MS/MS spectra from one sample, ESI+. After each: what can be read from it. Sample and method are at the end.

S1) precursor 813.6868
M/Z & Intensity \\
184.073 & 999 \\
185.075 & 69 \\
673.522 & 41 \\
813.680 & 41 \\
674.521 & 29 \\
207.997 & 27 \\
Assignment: Level 3: SM 42:2;O2 | C47H93N2O6P | [M+H]+. Elutes at 622 s.
Peak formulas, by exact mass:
- 813.680: C47H94N2O6P+ precursor
- 673.522: C37H74N2O6P+
- 184.073: C5H15NO4P+

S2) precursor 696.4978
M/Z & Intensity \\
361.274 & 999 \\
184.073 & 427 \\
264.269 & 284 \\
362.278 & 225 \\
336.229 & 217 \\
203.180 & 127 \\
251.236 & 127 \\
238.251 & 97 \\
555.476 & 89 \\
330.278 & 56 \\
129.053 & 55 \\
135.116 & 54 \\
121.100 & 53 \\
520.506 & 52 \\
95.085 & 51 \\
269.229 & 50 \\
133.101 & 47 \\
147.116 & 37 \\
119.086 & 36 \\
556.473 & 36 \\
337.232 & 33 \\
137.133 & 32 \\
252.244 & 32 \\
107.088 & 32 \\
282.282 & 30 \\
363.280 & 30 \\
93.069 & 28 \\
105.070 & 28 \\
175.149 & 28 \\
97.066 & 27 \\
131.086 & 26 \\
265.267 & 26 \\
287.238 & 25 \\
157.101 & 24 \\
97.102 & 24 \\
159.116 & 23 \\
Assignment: Ion formula C39H71NO7P+; adduct and structure open. Likely class: Glycerophospholipids. Elutes at 626 s.
Peak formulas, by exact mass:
- 555.476: C37H63O3+
- 520.506: C34H66NO2+
- 361.274: C23H37O3+
- 330.278: C22H36NO+
- 264.269: C18H34N+
- 251.236: C17H31O+
- 238.251: C16H32N+
- 203.180: C15H23+
- 184.073: C5H15NO4P+
- 135.116: C10H15+
- 133.101: C10H13+
- 129.053: C6H9O3+
- 121.100: C9H13+
- 95.085: C7H11+

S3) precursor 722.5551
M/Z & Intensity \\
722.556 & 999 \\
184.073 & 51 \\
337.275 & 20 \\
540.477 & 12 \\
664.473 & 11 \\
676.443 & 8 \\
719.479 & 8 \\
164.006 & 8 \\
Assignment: No confident match or formula. Elutes at 628 s.

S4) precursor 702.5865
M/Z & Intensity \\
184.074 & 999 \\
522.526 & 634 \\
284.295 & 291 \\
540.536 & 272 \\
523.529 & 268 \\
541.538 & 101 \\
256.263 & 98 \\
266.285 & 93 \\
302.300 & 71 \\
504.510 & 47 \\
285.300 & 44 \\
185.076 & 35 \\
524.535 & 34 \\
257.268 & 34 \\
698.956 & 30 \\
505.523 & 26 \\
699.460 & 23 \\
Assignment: Level 3: C40H79NO8 | [M+H]+ | HexCer 34:0;O2 or isomer. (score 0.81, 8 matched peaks). Elutes at 639 s.
Peak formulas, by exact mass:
- 522.526: C34H68NO2+
- 504.510: C34H66NO+
- 284.295: C18H38NO+
- 266.285: C18H36N+
- 256.263: C16H34NO+
- 184.074: C12H10NO+

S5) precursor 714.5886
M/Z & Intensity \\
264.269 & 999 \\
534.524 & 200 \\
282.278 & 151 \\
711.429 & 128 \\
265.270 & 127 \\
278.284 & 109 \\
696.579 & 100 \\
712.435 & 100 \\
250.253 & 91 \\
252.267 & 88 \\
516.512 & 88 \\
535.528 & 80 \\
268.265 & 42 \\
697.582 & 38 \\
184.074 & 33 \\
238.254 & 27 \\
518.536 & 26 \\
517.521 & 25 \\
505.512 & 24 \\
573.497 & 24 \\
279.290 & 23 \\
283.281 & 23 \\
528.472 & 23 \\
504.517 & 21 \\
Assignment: Fragments are those of a hexosylceramide. Mass fits HexCer 18:1;O2/17:0, C41H79NO8, as [M+H]+. Elutes at 646 s.
Peak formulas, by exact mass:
- 696.579: C41H78NO7+
- 534.524: C35H68NO2+
- 516.512: C35H66NO+
- 282.278: C18H36NO+
- 278.284: C19H36N+
- 264.269: C18H34N+
- 252.267: C17H34N+
- 250.253: C17H32N+

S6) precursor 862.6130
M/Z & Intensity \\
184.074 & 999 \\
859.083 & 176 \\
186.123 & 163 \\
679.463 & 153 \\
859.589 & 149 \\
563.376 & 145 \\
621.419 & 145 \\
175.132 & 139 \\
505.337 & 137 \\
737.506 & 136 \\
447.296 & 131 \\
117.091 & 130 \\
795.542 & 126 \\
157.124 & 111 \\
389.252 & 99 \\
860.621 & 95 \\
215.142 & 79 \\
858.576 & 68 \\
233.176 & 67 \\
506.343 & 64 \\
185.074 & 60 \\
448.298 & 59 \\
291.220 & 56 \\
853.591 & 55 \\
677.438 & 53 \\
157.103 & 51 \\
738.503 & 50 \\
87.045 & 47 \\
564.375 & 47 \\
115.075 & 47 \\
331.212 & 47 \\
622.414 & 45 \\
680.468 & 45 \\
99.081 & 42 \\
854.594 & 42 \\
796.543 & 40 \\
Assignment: Unknown. Elutes at 646 s.

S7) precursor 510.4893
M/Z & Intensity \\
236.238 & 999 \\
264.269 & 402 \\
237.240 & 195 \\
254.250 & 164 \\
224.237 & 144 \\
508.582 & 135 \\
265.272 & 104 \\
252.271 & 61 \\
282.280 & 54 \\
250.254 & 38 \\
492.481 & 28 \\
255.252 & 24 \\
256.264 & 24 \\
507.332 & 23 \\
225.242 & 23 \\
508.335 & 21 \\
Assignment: Fragments are those of a ceramide. Mass fits Cer 32:1;O2, C32H63NO3, as [M+H]+. Elutes at 649 s.
Peak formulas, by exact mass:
- 282.280: C18H36NO+
- 264.269: C18H34N+
- 236.238: C16H30N+
- 224.237: C15H30N+

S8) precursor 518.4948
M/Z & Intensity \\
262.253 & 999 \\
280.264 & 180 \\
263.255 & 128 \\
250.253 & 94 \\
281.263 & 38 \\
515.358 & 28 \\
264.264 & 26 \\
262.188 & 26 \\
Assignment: Ion C34H64NO2+, likely [M+H-H2O]+ of C34H65NO3; structure open. Elutes at 652 s.
Peak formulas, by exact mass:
- 280.264: C18H34NO+
- 262.253: C18H32N+
- 250.253: C17H32N+

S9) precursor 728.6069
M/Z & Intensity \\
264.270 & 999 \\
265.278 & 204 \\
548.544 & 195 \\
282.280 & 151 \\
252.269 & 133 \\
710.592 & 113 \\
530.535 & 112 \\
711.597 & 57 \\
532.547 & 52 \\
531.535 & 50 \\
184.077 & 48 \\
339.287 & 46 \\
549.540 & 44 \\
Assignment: Level 3: C42H81NO8 | [M+H]+ | HexCer 18:1;O2/18:0 or isomer. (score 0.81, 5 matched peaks). Elutes at 662 s.
Peak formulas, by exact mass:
- 282.280: C18H36NO+
- 264.270: C18H34N+
- 252.269: C17H34N+

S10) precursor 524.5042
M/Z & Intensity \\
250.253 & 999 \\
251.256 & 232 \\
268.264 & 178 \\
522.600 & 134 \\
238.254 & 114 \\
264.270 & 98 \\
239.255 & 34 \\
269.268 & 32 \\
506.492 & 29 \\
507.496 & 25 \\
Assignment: Ion C33H66NO3+, likely [M+H]+ of C33H65NO3; structure open. Elutes at 664 s.
Peak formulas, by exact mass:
- 268.264: C17H34NO+
- 264.270: C18H34N+
- 250.253: C17H32N+
- 238.254: C16H32N+

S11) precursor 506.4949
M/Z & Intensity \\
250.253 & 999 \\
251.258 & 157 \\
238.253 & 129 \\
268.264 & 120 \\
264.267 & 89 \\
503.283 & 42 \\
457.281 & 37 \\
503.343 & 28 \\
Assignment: Ion C33H64NO2+, likely [M+H-H2O]+ of C33H65NO3; structure open. Elutes at 665 s.
Peak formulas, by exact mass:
- 268.264: C17H34NO+
- 264.267: C18H34N+
- 250.253: C17H32N+
- 238.253: C16H32N+

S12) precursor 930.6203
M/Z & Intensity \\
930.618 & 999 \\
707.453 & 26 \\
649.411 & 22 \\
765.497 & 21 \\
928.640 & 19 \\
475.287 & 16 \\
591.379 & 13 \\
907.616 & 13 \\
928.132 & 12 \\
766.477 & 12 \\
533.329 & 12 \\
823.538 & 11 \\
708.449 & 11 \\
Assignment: No annotation. Elutes at 680 s.

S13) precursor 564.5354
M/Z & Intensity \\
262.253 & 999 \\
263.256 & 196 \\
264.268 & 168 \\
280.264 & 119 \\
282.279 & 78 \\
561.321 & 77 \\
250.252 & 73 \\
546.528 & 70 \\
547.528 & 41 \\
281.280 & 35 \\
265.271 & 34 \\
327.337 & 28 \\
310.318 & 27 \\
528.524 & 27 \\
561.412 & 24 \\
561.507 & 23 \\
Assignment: Ion C36H70NO3+, likely [M+H]+ of C36H69NO3; structure open. Likely class: Sphingolipids. Elutes at 688 s.
Peak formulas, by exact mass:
- 282.279: C18H36NO+
- 280.264: C18H34NO+
- 264.268: C18H34N+
- 262.253: C18H32N+
- 250.252: C17H32N+

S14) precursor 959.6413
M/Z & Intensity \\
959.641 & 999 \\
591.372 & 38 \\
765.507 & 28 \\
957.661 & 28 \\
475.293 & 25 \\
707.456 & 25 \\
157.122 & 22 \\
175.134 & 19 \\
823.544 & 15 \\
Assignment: Unassigned. Elutes at 689 s.

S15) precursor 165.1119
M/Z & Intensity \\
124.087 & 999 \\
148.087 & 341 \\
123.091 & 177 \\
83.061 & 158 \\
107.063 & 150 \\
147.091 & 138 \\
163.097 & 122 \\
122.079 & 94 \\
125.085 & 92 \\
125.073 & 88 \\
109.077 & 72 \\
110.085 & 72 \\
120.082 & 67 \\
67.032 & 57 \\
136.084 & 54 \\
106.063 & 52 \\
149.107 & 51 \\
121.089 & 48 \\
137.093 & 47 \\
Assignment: Ion formula C8H13N4+; adduct and structure open. Elutes at 788 s.
Peak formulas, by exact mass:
- 148.087: C8H10N3+
- 124.087: C6H10N3+
- 123.091: C7H11N2+
- 106.063: C7H8N+
- 83.061: C4H7N2+

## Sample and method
Source given for the study: food metagenome
Mass spectrometer: maXis
Material: spleen 6
Method: dilution 5x
Project: GFOP - subsets - Qemistree
Keywords: food, global foodomics
